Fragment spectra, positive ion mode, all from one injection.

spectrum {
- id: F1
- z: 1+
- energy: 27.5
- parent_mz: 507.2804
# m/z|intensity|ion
55.0551|164|C4H7+
69.0342|344|C4H5O+
69.0707|261|C5H9+
70.0317|620|
81.0706|393|C6H9+
85.0291|371|C4H5O2+
87.0443|134|C4H7O2+
93.0706|334|C7H9+
95.0861|681|C7H11+
97.0288|152|C5H5O2+
107.0860|323|C8H11+
109.0653|138|C7H9O+
109.1014|217|C8H13+
115.0394|215|C5H7O3+
119.0855|200|C9H11+
121.0657|158|C8H9O+
121.1014|514|C9H13+
123.0444|294|C7H7O2+
133.0501|233|C5H9O4+
133.1013|212|C10H13+
135.1166|168|C10H15+
145.0640|171|
177.1641|999|C13H21+
195.1752|263|C13H23O+
285.1363|184|
291.2629|136|
439.1225|143|
490.1516|160|
}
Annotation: Likely formula C24H42O11 ([M+H]+, ion C24H43O11+).
Candidates for C24H42O11 [M+H]+, with the chance of each: CC(O)C=CC1C(C)CC(OC2OC(COC3OCC(O)(CO)C3O)C(O)C(O)C2O)CC1(C)C (16%); not listed (84%)

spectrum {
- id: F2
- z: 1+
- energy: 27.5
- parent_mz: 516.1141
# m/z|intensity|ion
250.0502|88|C15H8NO3+
278.0451|145|
292.0604|46|C17H10NO4+
306.0400|135|
308.0547|51|
336.0503|999|C18H10NO6+
354.0610|131|C18H12NO7+
}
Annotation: Precursor ion composition C24H22NO12+; no structure assigned.

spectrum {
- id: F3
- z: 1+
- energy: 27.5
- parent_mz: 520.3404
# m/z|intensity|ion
60.0817|68|C3H10N+
71.0738|35|
86.0971|325|C5H12N+
98.9847|32|
104.1075|32|
125.0001|221|C2H6O4P+
184.0735|999|C5H15NO4P+
}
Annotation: [M+H]+ of LPC 18:2, C26H50NO7P (rule-based lipid annotation).

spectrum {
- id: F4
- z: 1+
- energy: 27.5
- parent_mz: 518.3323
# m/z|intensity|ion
55.0186|79|C3H3O+
67.0552|126|C5H7+
69.0344|105|C4H5O+
79.0550|101|C6H7+
81.0341|105|C5H5O+
81.0706|111|C6H9+
83.0499|48|C5H7O+
85.0291|216|C4H5O2+
93.0703|81|C7H9+
95.0497|59|C6H7O+
95.0862|72|C7H11+
97.0290|227|C5H5O2+
99.0446|58|C5H7O2+
105.0701|56|C8H9+
107.0859|66|C8H11+
109.0288|228|C6H5O2+
109.1015|75|C8H13+
111.0446|62|C6H7O2+
119.0859|60|C9H11+
123.0445|72|C7H7O2+
127.0392|999|C6H7O3+
139.0391|224|C7H7O3+
151.0393|113|C8H7O3+
169.0499|192|C8H9O4+
187.0603|229|C8H11O5+
205.0713|45|C8H13O6+
243.2105|53|C18H27+
261.2211|130|C18H29O+
}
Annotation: Likely formula C26H44O9 ([M+NH4]+, ion C26H48NO9+).

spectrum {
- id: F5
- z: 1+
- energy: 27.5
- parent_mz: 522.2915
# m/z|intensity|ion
57.0343|149|C3H5O+
69.0344|437|C4H5O+
81.0710|179|C6H9+
85.0292|400|C4H5O2+
87.0446|273|C4H7O2+
91.0548|154|C7H7+
93.0707|205|C7H9+
95.0860|136|C7H11+
97.0290|426|C5H5O2+
105.0703|283|C8H9+
107.0859|129|C8H11+
115.0395|532|C5H7O3+
119.0861|437|C9H11+
121.0653|176|C8H9O+
133.0497|507|C5H9O4+
133.1015|262|C10H13+
137.0598|169|C8H9O2+
167.0704|424|C9H11O3+
175.1485|999|C13H19+
193.1590|145|C13H21O+
201.0547|153|C12H9O3+
205.0654|150|C15H9O+
233.0596|177|C16H9O2+
235.0758|304|C16H11O2+
237.0921|174|C16H13O2+
265.0866|561|C17H13O3+
295.0971|256|
505.1848|360|
}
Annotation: Likely formula C24H40O11 ([M+NH4]+, ion C24H44NO11+).
Candidates for C24H40O11 [M+NH4]+, with the chance of each: CC1=C(C=CC(C)O)C(C)(C)CC(OC2OC(COC3OCC(O)(CO)C3O)C(O)C(O)C2O)C1 (in silico) (12%); 4,7-Megastigmadiene-3,9-diol 9-[apiosyl-(1->6)-glucoside], CC1=CC(O)CC(C)(C)C1C=CC(C)OC1OC(COC2OCC(O)(CO)C2O)C(O)C(O)C1O (4%); CC1=CC=CC(C)(C)C1(O)CCC(C)OC1OC(COC2OCC(O)(CO)C2O)C(O)C(O)C1O (in silico) (3%); not listed (81%)

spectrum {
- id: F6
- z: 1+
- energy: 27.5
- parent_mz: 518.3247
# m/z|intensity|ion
60.0817|68|C3H10N+
71.0738|32|
86.0971|320|C5H12N+
98.9847|35|
104.1075|31|
125.0001|227|C2H6O4P+
184.0735|999|C5H15NO4P+
}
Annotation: Level 3: LPC 18:3 | C26H48NO7P | [M+H]+.

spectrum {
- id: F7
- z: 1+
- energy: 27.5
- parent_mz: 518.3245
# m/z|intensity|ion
60.0817|184|C3H10N+
67.0551|31|
71.0738|79|
86.0971|521|C5H12N+
98.9847|46|H4O4P+
104.1075|999|C5H14NO+
125.0001|305|C2H6O4P+
184.0735|968|C5H15NO4P+
500.3139|74|C26H47NO6P+
518.3246|233|C26H49NO7P+ (precursor)
}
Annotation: Level 3: LPC 18:3 | C26H48NO7P | [M+H]+.

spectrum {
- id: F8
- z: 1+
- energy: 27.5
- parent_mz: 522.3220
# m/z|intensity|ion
79.0550|59|C6H7+
81.0706|76|C6H9+
86.0971|59|
91.0550|90|C7H7+
93.0705|66|C7H9+
104.1076|129|
105.0703|69|C8H9+
119.0858|184|C9H11+
129.0703|70|C10H9+
131.0857|66|C10H11+
142.0778|160|C11H10+•
143.0859|97|C11H11+
145.1013|64|C11H13+
153.0705|80|C12H9+
155.0854|154|C12H11+
157.1014|745|C12H13+
159.1169|73|C12H15+
167.0857|146|C13H11+
168.0936|426|C13H12+•
178.0782|55|
181.1018|206|C14H13+
183.1171|895|C14H15+
184.0740|152|C9H12O4+•
185.1326|188|C14H17+
193.1013|323|C15H13+
196.0889|97|
211.1120|999|C15H15O+
229.1225|545|C15H17O2+
}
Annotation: Likely formula C32H40O5 ([M+NH4]+, ion C32H44NO5+). Class: Prenol lipids.

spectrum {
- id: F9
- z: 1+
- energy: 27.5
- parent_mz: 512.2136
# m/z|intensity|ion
57.0345|210|C3H5O+
61.0294|63|C2H5O2+
69.0344|216|C4H5O+
73.0292|454|C3H5O2+
85.0291|338|C4H5O2+
97.0290|378|C5H5O2+
115.0394|265|C5H7O3+
127.0391|87|C6H7O3+
133.0500|74|C5H9O4+
145.0495|93|C6H9O4+
150.0764|55|C5H12NO4+
153.0703|42|C12H9+
155.0858|84|C12H11+
165.0703|58|C13H9+
168.0570|64|
171.0807|60|C12H11O+
183.0807|999|C13H11O+
185.0955|45|
197.0963|113|C14H13O+
201.0914|89|C13H13O2+
221.0964|66|C16H13O+
225.0908|48|C15H13O2+
237.0913|57|C16H13O2+
241.0703|39|
279.1020|46|C18H15O3+
297.1118|42|
309.1118|65|
327.1233|39|
}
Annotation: Likely formula C24H30O11 ([M+NH4]+, ion C24H34NO11+).

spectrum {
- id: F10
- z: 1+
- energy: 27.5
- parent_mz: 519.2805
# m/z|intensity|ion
57.0345|39|
71.0500|257|C4H7O+
81.0706|91|C6H9+
85.0291|345|C4H5O2+
91.0548|42|C7H7+
93.0705|61|C7H9+
95.0861|126|C7H11+
105.0703|123|C8H9+
107.0861|78|C8H11+
119.0859|390|C9H11+
129.0549|115|C6H9O3+
133.1014|431|C10H13+
135.1171|99|C10H15+
147.0652|39|
175.1484|999|C13H19+
193.1588|98|C13H21O+
211.1693|66|C13H23O2+
}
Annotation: Ion formula C25H43O11+; adduct and structure open.

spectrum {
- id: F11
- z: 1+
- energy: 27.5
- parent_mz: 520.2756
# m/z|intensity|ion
57.0344|72|C3H5O+
67.0549|51|C5H7+
69.0344|194|C4H5O+
71.0500|82|C4H7O+
79.0551|46|C6H7+
81.0706|50|C6H9+
85.0292|191|C4H5O2+
87.0448|124|C4H7O2+
91.0546|62|C7H7+
93.0702|68|C7H9+
95.0499|63|C6H7O+
95.0862|89|C7H11+
97.0290|145|C5H5O2+
105.0703|112|C8H9+
107.0860|108|C8H11+
109.0653|999|C7H9O+
109.1017|240|C8H13+
115.0394|143|C5H7O3+
121.1014|55|C9H13+
123.0807|109|C8H11O+
131.0857|208|C10H11+
133.0497|133|C5H9O4+
133.1015|368|C10H13+
135.0807|383|C9H11O+
153.0912|51|C9H13O2+
173.1327|330|C13H17+
191.1433|963|C13H19O+
209.1539|824|C13H21O2+
}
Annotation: Ion formula C24H42NO11+; adduct and structure open.

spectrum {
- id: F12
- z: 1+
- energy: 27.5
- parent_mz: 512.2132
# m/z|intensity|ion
57.0344|208|C3H5O+
61.0293|68|C2H5O2+
69.0343|218|C4H5O+
73.0292|459|C3H5O2+
85.0291|311|C4H5O2+
97.0290|365|C5H5O2+
109.0286|41|C6H5O2+
115.0394|254|C5H7O3+
127.0392|111|C6H7O3+
128.0623|39|
133.0498|67|C5H9O4+
145.0498|94|C6H9O4+
150.0763|47|C5H12NO4+
153.0698|56|C12H9+
155.0858|75|C12H11+
165.0702|53|C13H9+
168.0571|60|
171.0810|51|C12H11O+
183.0807|999|C13H11O+
197.0965|128|C14H13O+
201.0912|74|C13H13O2+
221.0962|56|C16H13O+
225.0916|51|C15H13O2+
237.0909|38|
279.1010|41|
297.1111|44|
309.1124|71|
327.1221|44|
}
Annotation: Likely formula C24H30O11 ([M+NH4]+, ion C24H34NO11+).

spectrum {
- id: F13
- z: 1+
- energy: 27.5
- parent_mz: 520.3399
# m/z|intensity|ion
60.0817|163|C3H10N+
67.0551|31|
71.0737|60|
86.0971|486|C5H12N+
98.9846|36|
104.1075|999|C5H14NO+
125.0001|263|C2H6O4P+
184.0734|986|C5H15NO4P+
502.3296|84|C26H49NO6P+
520.3399|276|C26H51NO7P+ (precursor)
}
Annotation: Lipid: LPC 18:2 (C26H50NO7P, [M+H]+).

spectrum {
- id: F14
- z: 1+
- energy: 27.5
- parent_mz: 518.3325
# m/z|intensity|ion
55.0551|280|C4H7+
67.0552|620|C5H7+
69.0707|450|C5H9+
79.0550|555|C6H7+
81.0706|999|C6H9+
83.0499|247|C5H7O+
91.0546|435|C7H7+
93.0705|845|C7H9+
95.0861|911|C7H11+
97.0292|698|C5H5O2+
105.0704|636|C8H9+
107.0858|602|C8H11+
109.1017|529|C8H13+
111.0444|252|C6H7O2+
119.0861|383|C9H11+
121.1015|591|C9H13+
123.1171|312|C9H15+
127.0394|279|C6H7O3+
131.0860|381|C10H11+
133.1014|417|C10H13+
135.1169|389|C10H15+
145.1014|443|C11H13+
147.1169|358|C11H15+
159.1170|297|C12H15+
161.1327|323|C12H17+
219.1748|328|C15H23O+
237.1848|281|C15H25O2+
261.2212|464|C18H29O+
}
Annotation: Likely formula C26H44O9 ([M+NH4]+, ion C26H48NO9+).

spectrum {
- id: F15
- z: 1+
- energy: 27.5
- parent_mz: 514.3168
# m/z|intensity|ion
79.0549|267|C6H7+
81.0707|338|C6H9+
91.0547|292|C7H7+
93.0705|259|C7H9+
105.0703|699|C8H9+
117.0704|335|C9H9+
119.0859|470|C9H11+
131.0857|526|C10H11+
133.1015|330|C10H13+
143.0858|372|C11H11+
145.1010|471|C11H13+
155.0858|210|C12H11+
157.1015|667|C12H13+
159.1170|999|C12H15+
161.1327|566|C12H17+
169.1010|288|C13H13+
171.1172|219|C13H15+
183.1165|249|C14H15+
185.1325|551|C14H17+
213.1275|363|C15H17O+
231.1378|449|C15H19O2+
255.1381|222|C17H19O2+
313.1784|351|
433.2737|334|C29H37O3+
443.2566|303|
451.2819|278|
461.2679|311|
469.2953|350|C29H41O5+
}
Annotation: Ion formula C30H44NO6+; adduct and structure open.

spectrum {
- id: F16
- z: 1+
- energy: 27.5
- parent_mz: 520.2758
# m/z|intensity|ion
57.0344|63|C3H5O+
67.0552|54|C5H7+
69.0344|163|C4H5O+
71.0499|80|C4H7O+
85.0291|182|C4H5O2+
87.0446|76|C4H7O2+
91.0547|59|C7H7+
93.0706|65|C7H9+
95.0497|59|C6H7O+
95.0861|51|C7H11+
97.0290|112|C5H5O2+
107.0860|82|C8H11+
109.0653|985|C7H9O+
109.1016|199|C8H13+
115.0393|123|C5H7O3+
121.0653|90|C8H9O+
121.1016|52|C9H13+
123.0807|88|C8H11O+
131.0857|102|C10H11+
133.0498|111|C5H9O4+
133.1013|117|C10H13+
135.0807|378|C9H11O+
167.0707|56|C9H11O3+
173.1328|182|C13H17+
191.1432|648|C13H19O+
209.1538|999|C13H21O2+
351.0867|75|
383.1134|84|
}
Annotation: Likely formula C24H38O11 ([M+NH4]+, ion C24H42NO11+).

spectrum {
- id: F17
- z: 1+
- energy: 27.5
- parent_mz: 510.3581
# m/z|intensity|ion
67.0550|98|C5H7+
69.0706|88|C5H9+
79.0549|156|C6H7+
81.0707|376|C6H9+
91.0549|242|C7H7+
93.0705|261|C7H9+
95.0861|248|C7H11+
105.0704|631|C8H9+
107.0861|264|C8H11+
109.1016|96|C8H13+
117.0700|123|C9H9+
119.0859|378|C9H11+
128.0624|143|C10H8+•
129.0701|148|C10H9+
131.0858|291|C10H11+
133.1013|235|C10H13+
142.0780|135|C11H10+•
143.0857|679|C11H11+
145.1012|182|C11H13+
147.1172|107|C11H15+
157.1014|548|C12H13+
159.1169|288|C12H15+
161.0961|90|C11H13O+
171.1174|166|C13H15+
173.1325|87|C13H17+
189.1641|172|C14H21+
199.1483|999|C15H19+
217.1590|456|C15H21O+
}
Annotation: Likely formula C32H44O4 ([M+NH4]+, ion C32H48NO4+). Class: Prenol lipids.

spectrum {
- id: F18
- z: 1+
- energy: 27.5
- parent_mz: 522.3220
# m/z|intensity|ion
79.0550|59|C6H7+
81.0706|76|C6H9+
86.0971|59|
91.0550|90|C7H7+
93.0705|66|C7H9+
104.1076|129|
105.0703|69|C8H9+
119.0858|184|C9H11+
129.0703|70|C10H9+
131.0857|66|C10H11+
142.0778|160|C11H10+•
143.0859|97|C11H11+
145.1013|64|C11H13+
153.0705|80|C12H9+
155.0854|154|C12H11+
157.1014|745|C12H13+
159.1169|73|C12H15+
167.0857|146|C13H11+
168.0936|426|C13H12+•
178.0782|55|
181.1018|206|C14H13+
183.1171|895|C14H15+
184.0740|152|C9H12O4+•
185.1326|188|C14H17+
193.1013|323|C15H13+
196.0889|97|
211.1120|999|C15H15O+
229.1225|545|C15H17O2+
}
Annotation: Likely formula C32H40O5 ([M+NH4]+, ion C32H44NO5+).

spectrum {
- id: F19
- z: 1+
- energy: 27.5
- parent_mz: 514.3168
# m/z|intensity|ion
67.0551|325|C5H7+
79.0550|309|C6H7+
81.0706|515|C6H9+
91.0549|566|C7H7+
93.0705|396|C7H9+
95.0862|273|C7H11+
105.0704|916|C8H9+
107.0862|436|C8H11+
117.0703|285|C9H9+
119.0860|786|C9H11+
121.1018|211|C9H13+
129.0705|207|C10H9+
131.0859|484|C10H11+
133.1013|233|C10H13+
143.0858|479|C11H11+
145.1014|502|C11H13+
147.1164|250|C11H15+
155.0858|383|C12H11+
157.1015|624|C12H13+
159.1172|999|C12H15+
161.1325|253|C12H17+
169.1015|376|C13H13+
171.1172|228|C13H15+
181.1012|204|C14H13+
183.1168|315|C14H15+
197.1325|200|C15H17+
215.1429|300|C15H19O+
461.2701|255|C30H37O4+
}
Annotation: Likely formula C30H40O6 ([M+NH4]+, ion C30H44NO6+).

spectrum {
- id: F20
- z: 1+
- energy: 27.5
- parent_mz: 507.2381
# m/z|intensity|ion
91.0548|144|C7H7+
105.0704|172|C8H9+
143.0856|183|C11H11+
145.0648|168|C10H9O+
155.0856|195|C12H11+
159.0806|160|C11H11O+
169.1013|133|C13H13+
171.0806|196|C12H11O+
183.0806|183|C13H11O+
185.0962|303|C13H13O+
193.1014|200|C15H13+
195.0806|128|C14H11O+
196.0884|123|C14H12O+•
197.0963|271|C14H13O+
199.1118|134|C14H15O+
209.0961|121|C15H13O+
211.1119|485|C15H15O+
227.1067|187|C15H15O2+
239.1069|415|C16H15O2+
245.1172|128|C15H17O3+
257.1174|366|C16H17O3+
259.1331|255|C16H19O3+
269.1171|296|C17H17O3+
337.1437|136|C21H21O4+
443.2222|322|C29H31O4+
453.2062|229|C30H29O4+
471.2170|428|C30H31O5+
489.2274|999|C30H33O6+
}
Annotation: Ion formula C30H35O7+; adduct and structure open.

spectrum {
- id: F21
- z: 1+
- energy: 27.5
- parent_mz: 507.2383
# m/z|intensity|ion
91.0548|219|C7H7+
105.0705|207|C8H9+
129.0701|190|C10H9+
131.0856|209|C10H11+
143.0859|295|C11H11+
147.0806|210|C10H11O+
155.0854|172|C12H11+
159.0804|155|C11H11O+
169.1017|192|C13H13+
171.0805|248|C12H11O+
183.0801|168|C13H11O+
185.0964|283|C13H13O+
195.0805|151|C14H11O+
197.0964|533|C14H13O+
199.1119|385|C14H15O+
211.1121|340|C15H15O+
213.1274|204|C15H17O+
215.1067|173|C14H15O2+
223.1117|228|C16H15O+
239.1071|223|C16H15O2+
241.1229|181|C16H17O2+
243.1019|403|C15H15O3+
245.1173|477|C15H17O3+
259.1331|999|C16H19O3+
443.2223|654|C29H31O4+
471.2162|167|
489.2271|865|C30H33O6+
507.2375|303|C30H35O7+ (precursor)
}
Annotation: Ion formula C30H35O7+; adduct and structure open.

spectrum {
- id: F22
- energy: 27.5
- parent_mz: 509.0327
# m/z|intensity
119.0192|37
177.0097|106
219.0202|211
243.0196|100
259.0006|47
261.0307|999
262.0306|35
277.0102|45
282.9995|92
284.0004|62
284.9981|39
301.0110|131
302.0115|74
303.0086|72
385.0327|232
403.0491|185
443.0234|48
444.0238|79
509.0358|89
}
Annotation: No annotation.

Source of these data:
Source given for the study: Laurus nobilis
MS platform: Q Exactive
Study: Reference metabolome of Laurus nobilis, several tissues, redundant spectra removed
